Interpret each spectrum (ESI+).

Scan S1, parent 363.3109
83.0858,175 = C6H11+
85.1014,204 = C6H13+
89.0599,999
97.1014,259 = C7H13+
101.0963,107 = C6H13O+
107.0705,57 = C4H11O3+
111.1171,95 = C8H15+
113.1327,255 = C8H17+
117.0912,836 = C6H13O2+
133.0861,281
171.1745,140 = C11H23O+
175.1334,93 = C9H19O3+
195.1230,294 = C8H19O5+
229.2166,121 = C14H29O2+
Ion C20H43O5+, likely [M+H]+ of C20H42O5; structure open. Class: Organooxygen compounds. Estimated probability 1.00. Eluted at 10.8 min.

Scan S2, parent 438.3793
83.0858,43 = C6H11+
85.1014,457 = C6H13+
87.0443,55 = C4H7O2+
89.0599,999
99.1170,59 = C7H15+
103.0391,160 = C4H7O3+
103.0755,97 = C5H11O2+
113.1326,42 = C8H17+
133.0861,709
151.0968,56 = C6H15O4+
177.1125,138
195.1230,43 = C8H19O5+
239.1494,421 = C10H23O6+
421.3537,321 = C23H49O6+
Ion C23H52NO6+, likely [M+NH4]+ of C23H48O6; structure open. Class: Organooxygen compounds. Estimated probability 0.98. Eluted at 10.8 min.
Chance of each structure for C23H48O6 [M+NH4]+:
2-[2-[2-[2-(2-tridecoxyethoxy)ethoxy]ethoxy]ethoxy]ethanol, CCCCCCCCCCCCCOCCOCCOCCOCCOCCO (30%)
none of these (70%)

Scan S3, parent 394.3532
83.0858,39
85.1014,551 = C6H13+
87.0443,57 = C4H7O2+
89.0599,999
99.1169,55 = C7H15+
103.0391,56 = C4H7O3+
107.0704,69 = C4H11O3+
117.0548,61 = C5H9O3+
133.0861,571
151.0967,90 = C6H15O4+
163.0967,68 = C7H15O4+
177.1125,134
195.1230,881 = C8H19O5+
377.3270,549 = C21H45O5+
Ion C21H48NO5+, likely [M+NH4]+ of C21H44O5; structure open. Class: Organooxygen compounds. Estimated probability 0.99. Eluted at 10.9 min.
Chance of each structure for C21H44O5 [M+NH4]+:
2-[2-[2-(2-tridecoxyethoxy)ethoxy]ethoxy]ethanol, CCCCCCCCCCCCCOCCOCCOCCOCCO (39%)
2-[2-[2-[2-(11-methyldodecoxy)ethoxy]ethoxy]ethoxy]ethanol, CC(C)CCCCCCCCCCOCCOCCOCCOCCO (11%)
CCCCCCCCCC(C)CCOCCOCCOCCOCCO (in silico) (3%)
none of these (47%)

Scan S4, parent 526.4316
83.0858,34
85.1014,310 = C6H13+
87.0443,42 = C4H7O2+
89.0599,999
99.1169,39
117.0548,67 = C5H9O3+
117.0911,58 = C6H13O2+
131.1068,40 = C7H15O2+
133.0860,522
177.1124,176
221.1388,31
229.2166,83 = C14H29O2+
327.2018,117 = C14H31O8+
509.4052,105 = C27H57O8+
Ion C27H60NO8+, likely [M+NH4]+ of C27H56O8; structure open. Class: Organooxygen compounds. Estimated probability 0.95. Eluted at 10.9 min.
Chance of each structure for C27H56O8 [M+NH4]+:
CCCCCCCCCCCCCOCCOCCOCCOCCOCCOCCOCCO (19%)
CCCCCCCCCCCC(C)OCCOCCOCCOCCOCCOCCOCCO (in silico) (10%)
none of these (71%)

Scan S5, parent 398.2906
85.1014,143 = C6H13+
105.0701,24
117.0548,999 = C5H9O3+
121.0649,71 = C8H9O+
133.0650,59 = C9H9O+
135.0806,37
149.0963,116 = C10H13O+
165.0912,31
177.0912,113 = C11H13O2+
255.1231,321 = C13H19O5+
Ion formula C22H40NO5+; adduct and structure open. Class: Phenol ethers. Estimated probability 1.00. Eluted at 11.0 min.

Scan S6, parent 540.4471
85.1014,892 = C6H13+
87.0806,147 = C5H11O+
89.0599,999
103.0755,206 = C5H11O2+
113.1326,137 = C8H17+
117.0548,950 = C5H9O3+
117.0911,383 = C6H13O2+
133.0861,566
141.1639,129 = C10H21+
175.1331,131 = C9H19O3+
177.1124,144
185.1901,123 = C12H25O+
215.2009,248 = C13H27O2+
273.2428,362 = C16H33O3+
Ion C28H62NO8+, likely [M+NH4]+ of C28H58O8; structure open. Class: Organooxygen compounds. Estimated probability 0.97. Eluted at 11.1 min.

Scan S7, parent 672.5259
83.0858,148 = C6H11+
89.0599,557 = C4H9O2+
97.1013,254 = C7H13+
101.0962,209 = C6H13O+
111.1170,131 = C8H15+
113.1326,485 = C8H17+
115.0755,76 = C6H11O2+
117.0912,999 = C6H13O2+
133.0861,238
171.1746,277 = C11H23O+
175.1331,104 = C9H19O3+
177.1124,133 = C8H17O4+
195.1229,130 = C8H19O5+
229.2166,254 = C14H29O2+
Ion C34H74NO11+, likely [M+NH4]+ of C34H70O11; structure open. Class: Organooxygen compounds. Estimated probability 0.96. Eluted at 11.1 min.
Chance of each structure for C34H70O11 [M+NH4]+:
CCCCCCCCOCC(C)OCC(C)OCC(C)OCC(C)OCC(C)OCC(C)OCCOCCOCCOCCO (in silico) (19%)
none of these (81%)

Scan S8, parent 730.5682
83.0858,140 = C6H11+
89.0599,431 = C4H9O2+
97.1014,250 = C7H13+
101.0963,221 = C6H13O+
111.1171,137 = C8H15+
113.1327,408 = C8H17+
117.0912,999 = C6H13O2+
133.0861,220
171.1746,227 = C11H23O+
175.1332,106 = C9H19O3+
177.1125,103 = C8H17O4+
195.1232,101 = C8H19O5+
229.2167,261 = C14H29O2+
233.1751,96 = C12H25O4+
Ion C37H80NO12+, likely [M+NH4]+ of C37H76O12; structure open. Class: Organooxygen compounds. Estimated probability 0.95. Eluted at 11.3 min.
Chance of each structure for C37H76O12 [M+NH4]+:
CCCCCCCCOCC(C)OCC(C)OCC(C)OCC(C)OCC(C)OCC(C)OCC(C)OCCOCCOCCOCCO (in silico) (15%)
none of these (85%)

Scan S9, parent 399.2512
81.0701,60
83.0858,337 = C6H11+
95.0858,89
97.1014,47
98.9843,174 = H4O4P+
101.0963,354 = C6H13O+
109.1017,55
125.0000,56 = C2H6O4P+
143.0106,157 = C2H8O5P+
147.1172,47
175.0159,48
199.0733,999 = C6H16O5P+
299.1624,364 = C12H28O6P+
399.2570,57
[M+H]+ of C18H39O7P. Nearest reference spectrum Tri(butoxyethyl)phosphate, CCCCOCCOP(=O)(OCCOCCCC)OCCOCCCC; the fit is partial, so an isomer is as likely. Class: Organic acids and derivatives > Organic phosphoric acids and derivatives. Eluted at 11.6 min.

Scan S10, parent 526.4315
81.0702,98 = C6H9+
85.1015,161 = C6H13+
87.0440,73 = C4H7O2+
89.0599,999
95.0857,99 = C7H11+
99.0807,96 = C6H11O+
106.0861,111
109.1013,93 = C8H13+
133.0861,636
135.1172,78 = C10H15+
177.1123,171
327.2026,154 = C14H31O8+
508.5093,85
509.4055,105 = C27H57O8+
Ion C27H60NO8+, likely [M+NH4]+ of C27H56O8; structure open. Class: Organooxygen compounds. Estimated probability 0.91. Eluted at 12.0 min.
Chance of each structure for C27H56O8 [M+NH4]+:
CCCCCCCCCCCCCOCCOCCOCCOCCOCCOCCOCCO (30%)
CC(C)CCCCCCCCCCOCCOCCOCCOCCOCCOCCOCCO (16%)
none of these (54%)

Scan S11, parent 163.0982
81.0451,269 = C4H5N2+
82.0529,221
95.0606,148 = C5H7N2+
97.0763,119 = C5H9N2+
105.0449,22
120.0561,36
121.0764,50 = C7H9N2+
122.0716,999 = C6H8N3+
123.0793,193 = C6H9N3+•
136.0872,360 = C7H10N3+
140.0822,114
146.0719,38
163.0983,750 = precursor
Ion formula C8H11N4+; adduct and structure open. Estimated probability 1.00. Eluted at 12.2 min.

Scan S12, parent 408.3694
85.1015,145 = C6H13+
87.0444,24
89.0599,999
107.0706,118 = C4H11O3+
133.0862,522
151.0970,106 = C6H15O4+
177.1125,106
195.1231,999 = C8H19O5+
391.3425,109 = C22H47O5+
Ion C22H50NO5+, likely [M+NH4]+ of C22H46O5; structure open. Class: Organooxygen compounds. Estimated probability 0.93. Eluted at 12.4 min.
Chance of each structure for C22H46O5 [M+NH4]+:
2-[2-[2-(2-tetradecoxyethoxy)ethoxy]ethoxy]ethanol, CCCCCCCCCCCCCCOCCOCCOCCOCCO (61%)
none of these (39%)

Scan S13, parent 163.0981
81.0451,273 = C4H5N2+
82.0529,199
95.0606,122 = C5H7N2+
97.0763,116 = C5H9N2+
105.0452,22
120.0559,28
121.0764,48 = C7H9N2+
122.0716,999 = C6H8N3+
123.0793,250 = C6H9N3+•
136.0873,366 = C7H10N3+
140.0821,106
146.0717,33
163.0982,818 = precursor
Ion formula C8H11N4+; adduct and structure open. Estimated probability 1.00. Eluted at 12.6 min.

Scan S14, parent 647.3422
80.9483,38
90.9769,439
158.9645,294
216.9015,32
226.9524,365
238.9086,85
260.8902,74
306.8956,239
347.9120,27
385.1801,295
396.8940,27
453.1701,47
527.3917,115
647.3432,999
No confident match or formula. Eluted at 13.1 min.

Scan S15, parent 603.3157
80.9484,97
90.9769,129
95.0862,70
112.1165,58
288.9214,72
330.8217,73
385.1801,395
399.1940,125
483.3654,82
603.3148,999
Not annotated. Eluted at 13.1 min.

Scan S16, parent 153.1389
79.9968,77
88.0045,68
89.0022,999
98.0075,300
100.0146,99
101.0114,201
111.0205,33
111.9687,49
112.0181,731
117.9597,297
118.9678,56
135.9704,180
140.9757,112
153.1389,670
Unknown. Eluted at 13.1 min.

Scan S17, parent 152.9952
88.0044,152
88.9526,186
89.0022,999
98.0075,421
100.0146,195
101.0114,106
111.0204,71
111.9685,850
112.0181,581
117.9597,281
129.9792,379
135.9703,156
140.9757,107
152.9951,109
Unknown. Eluted at 13.2 min.

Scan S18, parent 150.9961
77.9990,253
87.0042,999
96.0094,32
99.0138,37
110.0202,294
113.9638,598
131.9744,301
Not annotated. Eluted at 13.2 min.

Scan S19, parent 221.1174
105.0701,254 = C8H9+
119.0858,310 = C9H11+
133.1014,337
137.0604,192 = C8H9O2+
147.1169,241 = C11H15+
161.0600,217 = C10H9O2+
161.0964,991 = C11H13O+
161.1325,310
165.0550,554 = C9H9O3+
175.1120,426 = C12H15O+
175.1482,218
179.1068,475 = C11H15O2+
203.1067,332 = C13H15O2+
221.1171,999 = precursor
Ion formula C13H17O3+; adduct and structure open. Estimated probability 1.00. Eluted at 15.0 min.

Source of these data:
Source given for the study: environmental samples
Instrument: Q Exactive
Preparation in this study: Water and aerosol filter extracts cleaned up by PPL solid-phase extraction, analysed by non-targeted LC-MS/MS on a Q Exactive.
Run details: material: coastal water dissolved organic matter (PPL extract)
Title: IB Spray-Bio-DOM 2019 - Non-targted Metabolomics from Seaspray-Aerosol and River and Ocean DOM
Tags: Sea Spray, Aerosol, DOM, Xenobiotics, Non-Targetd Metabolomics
